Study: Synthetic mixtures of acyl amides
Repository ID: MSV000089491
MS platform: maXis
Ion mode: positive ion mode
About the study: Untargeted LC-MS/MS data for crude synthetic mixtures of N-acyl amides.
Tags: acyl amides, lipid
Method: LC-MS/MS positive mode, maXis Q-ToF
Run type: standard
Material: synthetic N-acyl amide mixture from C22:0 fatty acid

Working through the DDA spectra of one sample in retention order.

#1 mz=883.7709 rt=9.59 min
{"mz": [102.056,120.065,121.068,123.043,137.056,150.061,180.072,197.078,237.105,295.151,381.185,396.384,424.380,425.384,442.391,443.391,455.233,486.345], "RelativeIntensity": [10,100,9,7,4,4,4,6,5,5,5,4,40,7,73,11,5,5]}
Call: Ion formula C52H103N2O8+; adduct and structure open. Likely class: Carboxylic acids and derivatives. Estimated probability 0.93.
Assigned peaks: m/z 120.065 C4H10NO3+ | m/z 137.056 C3H9N2O4+ | m/z 396.384 C25H50NO2+ | m/z 424.380 C29H48N2+• | m/z 442.391 C29H50N2O+•

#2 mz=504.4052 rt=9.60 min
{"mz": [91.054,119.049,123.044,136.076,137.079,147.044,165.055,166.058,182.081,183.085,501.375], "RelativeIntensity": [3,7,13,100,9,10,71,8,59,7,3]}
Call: Level 2: C31H53NO4 | [M+H]+ | CCCCCCCCCCCCCCCCCCCCCC(=O)NC(Cc1ccc(O)cc1)C(=O)O The spectrum does not place double bonds or branches.
Assigned peaks: m/z 91.054 C7H7+ | m/z 119.049 C8H7O+ | m/z 136.076 C8H10NO+ | m/z 147.044 C9H7O2+ | m/z 165.055 C9H9O3+ | m/z 182.081 C9H12NO3+

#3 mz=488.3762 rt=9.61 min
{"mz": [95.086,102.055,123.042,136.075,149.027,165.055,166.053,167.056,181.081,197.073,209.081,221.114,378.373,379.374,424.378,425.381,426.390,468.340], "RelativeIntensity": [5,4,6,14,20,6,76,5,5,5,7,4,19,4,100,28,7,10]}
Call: C27H54NO4S+; most likely C27H53NO4S as [M+H]+. No structure assigned. Likely class: Carboxylic acids and derivatives. Estimated probability 0.94.
Assigned peaks: m/z 95.086 C7H11+ | m/z 102.055 C4H8NO2+ | m/z 136.075 C8H10NO+ | m/z 149.027 C5H9O3S+ | m/z 165.055 C9H9O3+ | m/z 166.053 C5H12NO3S+ | m/z 378.373 C25H48NO+ (loss of C2H6O3S) | m/z 424.378 C26H50NO3+ (loss of CH4OS)
Possible structures for C27H53NO4S [M+H]+ (probability): CCCCCCCCCCCCCCCCCCCCCC(=O)NC(CCS(C)=O)C(=O)O (in silico), p=0.19 | not listed, p=0.81

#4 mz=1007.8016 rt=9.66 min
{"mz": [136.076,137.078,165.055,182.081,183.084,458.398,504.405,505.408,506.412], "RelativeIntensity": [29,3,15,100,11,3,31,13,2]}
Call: Ion formula C62H107N2O8+; adduct and structure open. Likely class: Carboxylic acids and derivatives. Estimated probability 0.96.
Assigned peaks: m/z 136.076 C8H10NO+ | m/z 165.055 C9H9O3+ | m/z 182.081 C9H12NO3+ | m/z 504.405 C31H54NO4+
Possible structures for C31H53NO4 [2M+H]+ (probability): 2-(docosanoylamino)-3-(4-hydroxyphenyl)propanoic acid, CCCCCCCCCCCCCCCCCCCCCC(=O)NC(Cc1ccc(O)cc1)C(=O)O (in silico), p=0.20 | 2-amino-3-(4-docosanoyloxyphenyl)propanoic acid, CCCCCCCCCCCCCCCCCCCCCC(=O)Oc1ccc(CC(N)C(=O)O)cc1, p=0.05 | not listed, p=0.75

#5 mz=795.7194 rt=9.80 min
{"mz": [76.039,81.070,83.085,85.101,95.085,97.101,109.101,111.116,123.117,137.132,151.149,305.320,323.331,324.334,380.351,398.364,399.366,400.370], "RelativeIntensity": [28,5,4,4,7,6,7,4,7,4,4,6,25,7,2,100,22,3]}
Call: Ion formula C48H95N2O6+; adduct and structure open. Estimated probability 0.98.
Assigned peaks: m/z 76.039 C2H6NO2+ | m/z 81.070 C6H9+ | m/z 83.085 C6H11+ | m/z 95.085 C7H11+ | m/z 97.101 C7H13+ | m/z 109.101 C8H13+ | m/z 111.116 C8H15+ | m/z 123.117 C9H15+ | m/z 305.320 C22H41+ | m/z 323.331 C22H43O+ | m/z 398.364 C27H46N2+•

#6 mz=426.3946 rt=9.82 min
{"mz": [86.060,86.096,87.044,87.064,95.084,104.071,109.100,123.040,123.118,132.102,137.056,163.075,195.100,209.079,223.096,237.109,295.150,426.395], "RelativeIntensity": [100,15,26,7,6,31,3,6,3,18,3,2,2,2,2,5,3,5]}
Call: Ion formula C26H52NO3+; adduct and structure open. Likely class: Carboxylic acids and derivatives. Possibly formed in the source. Estimated probability 1.00.
Assigned peaks: m/z 86.060 C4H8NO+ | m/z 86.096 C5H12N+ | m/z 87.044 C4H7O2+ | m/z 95.084 C7H11+ | m/z 104.071 C4H10NO2+ | m/z 132.102 C6H14NO2+ | m/z 426.395 C26H52NO3+ (precursor)

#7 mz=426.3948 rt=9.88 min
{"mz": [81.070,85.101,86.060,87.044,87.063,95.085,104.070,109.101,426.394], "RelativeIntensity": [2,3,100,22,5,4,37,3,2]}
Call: Ion formula C26H52NO3+; adduct and structure open. Likely class: Carboxylic acids and derivatives. Possibly formed in the source. Estimated probability 1.00.
Assigned peaks: m/z 86.060 C4H8NO+ | m/z 87.044 C4H7O2+ | m/z 104.070 C4H10NO2+ | m/z 426.394 C26H52NO3+ (precursor)

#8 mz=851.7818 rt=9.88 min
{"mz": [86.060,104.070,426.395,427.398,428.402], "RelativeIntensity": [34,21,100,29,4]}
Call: Ion formula C52H103N2O6+; adduct and structure open. Estimated probability 0.96.
Assigned peaks: m/z 86.060 C4H8NO+ | m/z 104.070 C4H10NO2+ | m/z 426.395 C26H52NO3+

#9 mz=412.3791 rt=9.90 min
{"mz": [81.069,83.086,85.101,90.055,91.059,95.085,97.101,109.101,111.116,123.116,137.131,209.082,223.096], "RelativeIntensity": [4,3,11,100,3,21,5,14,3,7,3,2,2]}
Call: Ion formula C25H50NO3+; adduct and structure open. Likely class: Carboxylic acids and derivatives. Estimated probability 1.00.
Assigned peaks: m/z 81.069 C6H9+ | m/z 85.101 C6H13+ | m/z 90.055 C3H8NO2+ | m/z 95.085 C7H11+ | m/z 97.101 C7H13+ | m/z 109.101 C8H13+ | m/z 123.116 C9H15+

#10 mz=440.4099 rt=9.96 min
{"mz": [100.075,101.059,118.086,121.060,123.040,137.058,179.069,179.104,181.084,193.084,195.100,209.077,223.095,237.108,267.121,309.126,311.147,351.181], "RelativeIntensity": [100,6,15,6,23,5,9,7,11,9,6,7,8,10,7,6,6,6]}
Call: C27H54NO3+; most likely C27H53NO3 as [M+H]+. No structure assigned. Estimated probability 0.91.
Assigned peaks: m/z 100.075 C5H10NO+ | m/z 101.059 C5H9O2+ | m/z 118.086 C5H12NO2+
Possible structures for C27H53NO3 [M+H]+ (probability): CCCCCCCCCCCCCCCCCCCCCC(=O)NCCCCC(=O)O (in silico), p=0.17 | not listed, p=0.83

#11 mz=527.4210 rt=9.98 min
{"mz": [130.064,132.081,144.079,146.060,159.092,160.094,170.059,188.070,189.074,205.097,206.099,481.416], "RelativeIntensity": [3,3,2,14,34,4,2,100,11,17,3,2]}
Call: C33H54N2O3, [M+H]+, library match (level 2). SMILES CCCCCCCCCCCCCCCCCCCCCC(=O)NC(Cc1c[nH]c2ccccc12)C(=O)O Chain, branch and double-bond positions are not determined.
Assigned peaks: m/z 130.064 C9H8N+ | m/z 132.081 C9H10N+ | m/z 146.060 C9H8NO+ | m/z 159.092 C10H11N2+ | m/z 170.059 C11H8NO+ | m/z 188.070 C11H10NO2+ | m/z 205.097 C11H13N2O2+ | m/z 481.416 C32H53N2O+ (loss of CH2O2)

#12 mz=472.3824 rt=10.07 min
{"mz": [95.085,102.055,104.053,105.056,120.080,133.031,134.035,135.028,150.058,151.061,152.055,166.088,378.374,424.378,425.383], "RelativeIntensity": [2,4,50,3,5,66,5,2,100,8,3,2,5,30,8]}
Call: Ion formula C27H54NO3S+; adduct and structure open. Likely class: Carboxylic acids and derivatives. Estimated probability 1.00.
Assigned peaks: m/z 102.055 C4H8NO2+ | m/z 104.053 C4H10NS+ | m/z 120.080 C8H10N+ | m/z 133.031 C5H9O2S+ | m/z 150.058 C5H12NO2S+ | m/z 424.378 C26H50NO3+ (loss of CH4S)

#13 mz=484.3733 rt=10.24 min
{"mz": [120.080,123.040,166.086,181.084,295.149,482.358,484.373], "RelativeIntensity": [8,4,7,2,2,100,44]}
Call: No annotation.

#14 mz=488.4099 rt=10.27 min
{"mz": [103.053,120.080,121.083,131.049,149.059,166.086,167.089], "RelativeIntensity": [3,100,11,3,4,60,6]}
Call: [M+H]+, C31H53NO3, CCCCCCCCCCCCCCCCCCCCCC(=O)NC(Cc1ccccc1)C(=O)O, Phe-C22:0 [level 2] Chain, branch and double-bond positions are not determined.
Assigned peaks: m/z 103.053 C8H7+ | m/z 120.080 C8H10N+ | m/z 131.049 C9H7O+ | m/z 149.059 C9H9O2+ | m/z 166.086 C9H12NO2+
